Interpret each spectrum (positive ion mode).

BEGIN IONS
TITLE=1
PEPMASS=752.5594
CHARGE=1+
203.179 3 C15H23+
269.226 3 C20H29+
294.315 3 C20H40N+
307.299 4 C21H39O+
361.273 64 C23H37O3+
392.292 47
466.329 2
484.283 8 C25H43NO6P+
580.541 3
611.540 30 C41H71O3+
734.549 4 C43H77NO6P+ (H2O lost)
750.158 2
750.549 2
752.559 100 precursor
END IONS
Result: Ion formula C43H79NO7P+; adduct and structure open. Class: Glycerophospholipids. It comes off at 7.3 min.

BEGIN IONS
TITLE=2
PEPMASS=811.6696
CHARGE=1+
146.981 5
184.073 100 C5H15NO4P+
361.276 5
392.294 4
606.554 8 C35H77NO4P+
611.539 4
627.532 4
628.537 24
751.525 4
752.539 56
786.655 7
787.624 18
793.663 4
809.070 3
END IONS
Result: C47H92N2O6P+; most likely C47H91N2O6P as [M+H]+. No structure assigned. Class: Sphingolipids. It comes off at 7.3 min.

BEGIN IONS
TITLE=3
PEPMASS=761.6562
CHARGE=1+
164.008 3
184.073 100 C5H15NO4P+
185.076 11
579.538 9
601.517 10
607.318 16
608.326 61
699.494 10
742.537 88
END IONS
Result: Fragments are those of a sphingomyelin. Mass fits SM 38:0;O2, C43H89N2O6P, as [M+H]+. It comes off at 7.3 min.

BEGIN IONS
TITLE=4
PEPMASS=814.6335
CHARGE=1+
125.000 1
184.073 25 C5H15NO4P+
524.372 1
605.547 1
627.537 2
629.548 1
751.534 2
776.614 2 C43H87NO8P+ (C3H2 lost)
810.604 14
812.041 3
814.633 100 precursor
END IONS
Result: Lipid: PC 38:2 (C46H88NO8P, [M+H]+). It comes off at 7.3 min.

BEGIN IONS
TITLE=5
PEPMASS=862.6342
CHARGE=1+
184.073 19 C5H15NO4P+
355.073 1
371.101 1
445.120 1
814.635 13
834.218 4
834.602 35 C48H85NO8P+ (C2H4 lost)
862.632 100 precursor
END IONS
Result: Fragments are those of a phosphatidylcholine. Mass fits PC 42:6, C50H88NO8P, as [M+H]+. It comes off at 7.3 min.

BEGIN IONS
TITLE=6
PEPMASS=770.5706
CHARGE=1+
341.301 6
363.286 3
605.550 24 C39H73O4+
613.555 100 C41H73O3+
629.549 62 C41H73O4+
727.512 2
754.573 91
770.567 98 precursor
END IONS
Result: Fragments are those of a phosphatidylethanolamine. Mass fits PE 38:3, C43H80NO8P, as [M+H]+. It comes off at 7.3 min.

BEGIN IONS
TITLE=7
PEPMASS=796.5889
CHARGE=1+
629.554 3
655.565 100 C43H75O4+
770.570 4
784.585 10
796.586 90 precursor
END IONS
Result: Fragments are those of a phosphatidylethanolamine. Mass fits PE 40:4, C45H82NO8P, as [M+H]+. It comes off at 7.3 min.

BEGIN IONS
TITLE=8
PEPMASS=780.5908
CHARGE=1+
184.072 4 C5H15NO4P+
313.273 3 C19H37O3+
623.507 2
631.568 2
632.569 27 C37H79NO4P+
639.572 67 C43H75O3+
641.511 2
658.538 6
738.629 2
756.569 13
773.612 38
780.592 100 precursor
END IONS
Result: Ion formula C45H83NO7P+; adduct and structure open. Class: Glycerophospholipids. It comes off at 7.4 min.

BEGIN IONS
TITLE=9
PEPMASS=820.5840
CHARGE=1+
184.072 2
632.572 2
639.572 19 C43H75O3+
679.567 88 C45H75O4+
762.603 12
773.643 2
780.593 27
820.587 100 precursor
END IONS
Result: PE 42:6, C47H82NO8P, [M+H]+; phosphatidylethanolamine by its class-specific fragments. It comes off at 7.4 min.

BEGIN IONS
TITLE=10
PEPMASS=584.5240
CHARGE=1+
311.258 43 C19H35O3+
313.272 71 C19H37O3+
549.486 100 C35H65O4+ (H2O + NH3 lost)
567.500 8 C35H67O5+ (NH3 lost)
584.525 52 precursor
END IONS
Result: Lipid: DG 16:0_16:1 (C35H66O5, [M+NH4]+). It comes off at 7.5 min.

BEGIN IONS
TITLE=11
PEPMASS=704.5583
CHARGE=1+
294.316 2
307.299 3 C21H39O+
313.274 51 C19H37O3+
392.293 31 C20H43NO4P+
436.283 4 C21H43NO6P+
563.540 17 C37H71O3+
639.499 28 C37H70NO5P+•
675.570 6
686.545 2 C39H77NO6P+ (H2O lost)
704.560 100 precursor
END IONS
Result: Ion formula C39H79NO7P+; adduct and structure open. Class: Glycerophospholipids. It comes off at 7.5 min.

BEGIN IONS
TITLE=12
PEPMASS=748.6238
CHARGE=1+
184.072 23 C5H15NO4P+
257.248 1
294.316 2 C20H40N+
307.300 2 C21H39O+
313.274 33 C19H37O3+
392.293 15
436.279 1
563.540 10 C37H71O3+
639.495 2
686.559 2
704.561 45 C39H79NO7P+ (C3H8 lost)
748.621 100 precursor
END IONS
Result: [M+H]+ of PC O-34:0, C42H86NO7P (rule-based lipid annotation). It comes off at 7.5 min.

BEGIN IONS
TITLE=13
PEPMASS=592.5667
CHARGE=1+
250.252 5 C17H32N+
262.253 52 C18H32N+
280.264 7 C18H34NO+
512.500 13 C32H66NO3+ (C6H8 lost)
550.630 93
556.548 9 C38H70NO+ (2 H2O lost)
574.557 100 C38H72NO2+ (H2O lost)
592.567 26 precursor
END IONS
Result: Ion formula C38H74NO3+; adduct and structure open. It comes off at 7.5 min.

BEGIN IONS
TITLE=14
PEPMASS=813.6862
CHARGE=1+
184.073 25 C5H15NO4P+
630.546 1
661.551 1
754.545 2
759.532 3
787.677 7
795.675 2 C47H92N2O5P+ (H2O lost)
802.578 16
811.092 1
813.682 100 precursor
END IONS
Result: SM 42:2;O2, C47H93N2O6P, [M+H]+; sphingomyelin by its class-specific fragments. It comes off at 7.6 min.

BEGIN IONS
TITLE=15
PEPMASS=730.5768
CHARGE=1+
294.316 1
307.297 2 C21H39O+
339.290 43 C21H39O3+
367.321 2 C23H43O3+
392.293 23
462.299 3 C23H45NO6P+
589.558 13 C39H73O3+
701.411 4
701.581 1
712.564 2
730.576 100 precursor
END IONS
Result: Ion formula C41H81NO7P+; adduct and structure open. Class: Glycerophospholipids. It comes off at 7.6 min.

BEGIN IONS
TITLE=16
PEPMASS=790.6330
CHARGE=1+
184.073 27 C5H15NO4P+
185.077 1
763.608 1
788.111 1
788.667 19
790.634 100 precursor
END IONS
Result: Fragments are those of a phosphatidylcholine. Mass fits PC 36:0, C44H88NO8P, as [M+H]+. It comes off at 7.6 min.

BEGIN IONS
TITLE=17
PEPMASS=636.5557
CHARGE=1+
149.024 12 C8H5O3+
271.245 8
279.156 4
289.251 23 C20H33O+
310.310 3
313.273 87 C19H37O3+
345.287 3
363.290 77 C23H39O3+
391.286 25
449.340 35
478.386 49 C29H52NO4+
601.519 78 C39H69O4+ (H2O + NH3 lost)
619.526 56 C39H71O5+ (NH3 lost)
636.558 100 precursor
END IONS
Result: Ion formula C39H74NO5+; adduct and structure open. Class: Glycerolipids. It comes off at 7.7 min.

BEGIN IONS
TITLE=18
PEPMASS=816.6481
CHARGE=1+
184.073 14 C5H15NO4P+
361.274 4 C23H37O3+
389.303 1 C25H41O3+
420.324 3
609.573 1
639.568 2 C43H75O3+
665.512 2 C36H74O8P+
721.507 2
750.562 5
780.594 18
814.038 1
816.648 100 precursor
END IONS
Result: Lipid: PC 38:1 (C46H90NO8P, [M+H]+). It comes off at 7.7 min.

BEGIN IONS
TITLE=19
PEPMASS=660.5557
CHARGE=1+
201.162 7 C15H21+
264.269 100 C18H34N+
267.211 9 C20H27+
282.279 27 C18H36NO+
285.221 15 C20H29O+
341.305 78 C21H41O3+
359.257 15 C23H35O3+
534.525 55 C35H68NO2+
535.541 3
552.535 98 C35H70NO3+
552.633 12
625.517 19 C41H69O4+ (H2O + NH3 lost)
643.533 29 C41H71O5+ (NH3 lost)
660.558 92 precursor
END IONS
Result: Ion formula C41H74NO5+; adduct and structure open. Class: Glycerolipids. It comes off at 7.8 min.

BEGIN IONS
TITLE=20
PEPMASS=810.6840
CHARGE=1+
184.072 4
264.269 5 C18H34N+
591.496 100 C37H67O5+
612.603 2
627.529 3
627.558 3
630.620 9 C42H80NO2+
792.668 25 C48H90NO7+ (H2O lost)
810.677 14 precursor
END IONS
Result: Lipid HexCer 42:2;O2 (C48H91NO8, [M+H]+); chains and positions are not fixed. It comes off at 7.8 min.

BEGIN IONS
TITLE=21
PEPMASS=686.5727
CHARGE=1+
227.179 3
293.227 9 C22H29+
311.238 15 C22H31O+
341.306 100 C21H41O3+
385.275 22 C25H37O3+
616.568 8 C40H74NO3+ (C3H2O2 lost)
651.537 18 C43H71O4+ (H2O + NH3 lost)
669.548 28 C43H73O5+ (NH3 lost)
686.574 100 precursor
END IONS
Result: diacylglycerol; DG 18:0_22:6; C43H72O5; [M+NH4]+. It comes off at 7.9 min.

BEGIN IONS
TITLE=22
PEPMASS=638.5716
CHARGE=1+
151.096 4
301.142 35
313.273 26 C19H37O3+
337.275 7 C21H37O3+
339.288 85 C21H39O3+
341.303 9 C21H41O3+
365.305 22 C23H41O3+
413.266 64
546.400 5
546.546 9
603.536 100 C39H71O4+ (H2O + NH3 lost)
621.309 9
621.543 9 C39H73O5+ (NH3 lost)
638.573 83 precursor
END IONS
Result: [M+NH4]+ of DG 18:1_18:1, C39H72O5 (rule-based lipid annotation). It comes off at 8.0 min.

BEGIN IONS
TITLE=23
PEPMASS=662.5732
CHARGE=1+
189.163 3
203.179 13 C15H23+
259.243 3
267.268 2
269.227 20 C20H29+
287.238 32 C20H31O+
339.291 3
341.305 100 C21H41O3+
361.274 37 C23H37O3+
603.538 5 C39H71O4+ (C2H5NO lost)
627.536 38 C41H71O4+ (H2O + NH3 lost)
638.574 3
645.546 48 C41H73O5+ (NH3 lost)
662.572 57 precursor
END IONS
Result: [M+NH4]+ of DG 18:0_20:4, C41H72O5 (rule-based lipid annotation). Chain lengths come from the fragments; sn-positions and double-bond positions are open. It comes off at 8.0 min.

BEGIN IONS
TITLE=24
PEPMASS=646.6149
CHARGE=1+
250.252 3
262.253 34 C18H32N+
264.268 7 C18H34N+
280.262 6 C18H34NO+
287.236 6 C20H31O+
301.142 17
341.305 11 C21H41O3+
342.310 2
478.386 4
579.291 3
579.533 5
610.591 9 C42H76NO+ (2 H2O lost)
628.603 100 C42H78NO2+ (H2O lost)
646.611 34 precursor
END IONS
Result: Ion formula C42H80NO3+; adduct and structure open. Class: Sphingolipids. It comes off at 8.1 min.

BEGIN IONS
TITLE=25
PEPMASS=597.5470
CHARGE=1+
313.275 18 C19H37O3+
327.291 4
339.290 9 C21H39O3+
340.294 13
341.306 18 C21H41O3+
579.537 100 C37H71O4+ (H2O lost)
580.576 7
597.556 48
END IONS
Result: C37H73O5+; most likely C37H72O5 as [M+H]+. No structure assigned. Class: Glycerolipids. It comes off at 8.4 min.

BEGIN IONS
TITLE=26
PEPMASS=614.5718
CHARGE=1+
252.270 2
264.269 25 C18H34N+
282.280 4
292.304 2
301.142 9
313.273 11 C19H37O3+
327.289 2
341.304 13 C21H41O3+
579.535 100 C37H71O4+ (H2O + NH3 lost)
586.595 4
591.400 6
604.532 4
604.605 49
614.568 12 precursor
END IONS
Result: Ion formula C37H76NO5+; adduct and structure open. Class: Glycerolipids. It comes off at 8.4 min.

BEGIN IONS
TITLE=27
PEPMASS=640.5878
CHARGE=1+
313.273 5 C19H37O3+
339.290 59 C21H39O3+
341.305 62 C21H41O3+
367.319 2
579.536 36 C37H71O4+ (C2H7NO lost)
604.602 10
605.550 100 C39H73O4+ (H2O + NH3 lost)
614.575 4 C37H76NO5+ (C2H2 lost)
619.529 69
623.560 11 C39H75O5+ (NH3 lost)
640.588 61 precursor
END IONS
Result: Fragments are those of a diacylglycerol. Mass fits DG 18:0_18:1, C39H74O5, as [M+NH4]+. It comes off at 8.4 min.

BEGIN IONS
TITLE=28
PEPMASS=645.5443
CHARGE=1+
313.277 2
339.290 47 C21H39O3+
341.307 44 C21H41O3+
367.320 2
579.537 13 C37H71O4+ (C2H3NaO lost)
604.596 3
605.553 100 C39H73O4+ (HNaO lost)
619.530 29
623.568 7
640.589 42
643.516 2
END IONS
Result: C39H74NaO5+; most likely C39H74O5 as [M+Na]+. No structure assigned. Class: Glycerolipids. It comes off at 8.4 min.

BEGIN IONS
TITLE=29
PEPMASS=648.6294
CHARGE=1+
252.268 3
264.269 36 C18H34N+
282.279 6 C18H36NO+
600.604 3
605.548 6
612.609 10 C42H78NO+ (2 H2O lost)
630.620 100 C42H80NO2+ (H2O lost)
640.590 2
645.567 62
648.632 29 precursor
END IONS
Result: Lipid: Cer 18:1;O2/24:1 (C42H81NO3, [M+H]+). Double-bond positions are not determined. It comes off at 8.4 min.

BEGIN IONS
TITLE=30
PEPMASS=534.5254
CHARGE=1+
240.136 3
252.270 4 C17H34N+
264.269 46 C18H34N+
270.278 1
282.281 7
294.280 2 C19H36NO+
504.517 2
516.517 12
534.525 100 precursor
END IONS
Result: Level 3: Cer 18:1;O2/17:0 | C35H69NO3 | [M+H-H2O]+. It comes off at 8.5 min.

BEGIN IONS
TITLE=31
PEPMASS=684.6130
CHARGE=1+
183.173 3 C12H23O+
211.203 1
383.318 12
411.347 25 C25H47O4+
439.379 28 C27H51O4+
467.410 45 C29H55O4+
495.443 10 C31H59O4+
523.472 13 C33H63O4+
551.504 9 C35H67O4+
580.533 1
684.613 100 precursor
END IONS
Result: triacylglycerol; TG 38:0; C41H78O6; [M+NH4]+. It comes off at 9.1 min.

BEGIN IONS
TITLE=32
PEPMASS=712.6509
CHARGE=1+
183.174 3 C12H23O+
411.347 9 C25H47O4+
439.379 42 C27H51O4+
467.409 34 C29H55O4+
495.439 58 C31H59O4+
523.472 12 C33H63O4+
551.498 9
712.644 100 precursor
END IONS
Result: Best ion formula, uncertain: C43H86NO6+. It comes off at 9.4 min.

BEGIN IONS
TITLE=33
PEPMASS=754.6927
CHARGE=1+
409.382 6 C30H49+
464.285 5
464.354 4
464.378 8
467.401 6
481.421 25 C30H57O4+
495.442 35 C31H59O4+
509.455 38 C32H61O4+
509.484 8
523.463 6
523.483 5
537.480 14
565.516 5 C36H69O4+
754.694 100 precursor
END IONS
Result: [M+NH4]+ of TG 43:0, C46H88O6 (rule-based lipid annotation). It comes off at 9.9 min.

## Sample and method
Run type: pooled QC
Title: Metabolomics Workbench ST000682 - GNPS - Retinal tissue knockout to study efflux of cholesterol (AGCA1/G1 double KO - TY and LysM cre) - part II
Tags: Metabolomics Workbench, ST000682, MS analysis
